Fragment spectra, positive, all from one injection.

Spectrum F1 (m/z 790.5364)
790.5383:100[C45H77NO8P+ precursor] 649.5189:71 337.2734:39[C21H37O3+] 339.2892:37[C21H39O3+] 723.4640:4 772.5247:3[C45H75NO7P+] 399.2524:3
Annotation: phosphatidylethanolamine; PE 40:7; C45H76NO8P; [M+H]+. RT 16.3 min.

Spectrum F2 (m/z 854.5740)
854.5709:100[C50H81NO8P+ precursor] 184.0735:24[C5H15NO4P+] 549.4883:9[C35H65O4+] 723.4868:3 373.0987:3 507.1058:3 788.0084:3 264.7190:2 356.8228:2 577.4988:2 849.6733:2 180.9953:2 135.1592:2 61.0609:2
Annotation: Lipid: PC 42:10 (C50H80NO8P, [M+H]+). Sum composition; the individual chains are not resolved. RT 16.3 min.

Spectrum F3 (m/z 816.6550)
654.6042:100[C40H80NO5+] 636.5913:17[C40H78NO4+] 355.0708:17 816.6500:17[C46H90NO10+ precursor] 798.6481:13[C46H88NO9+] 363.2909:12[C23H39O3+] 356.0721:11 339.2899:10[C21H39O3+]
Annotation: Ion C46H90NO10+, likely [M+H]+ of C46H89NO10; structure open. RT 16.5 min.

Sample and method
Species: Mus musculus
Mass spectrometer: Q Exactive
Sample: material: whole brain; genotype: wild type; extract: chloroform lipid extract, 3x diluted
Dataset: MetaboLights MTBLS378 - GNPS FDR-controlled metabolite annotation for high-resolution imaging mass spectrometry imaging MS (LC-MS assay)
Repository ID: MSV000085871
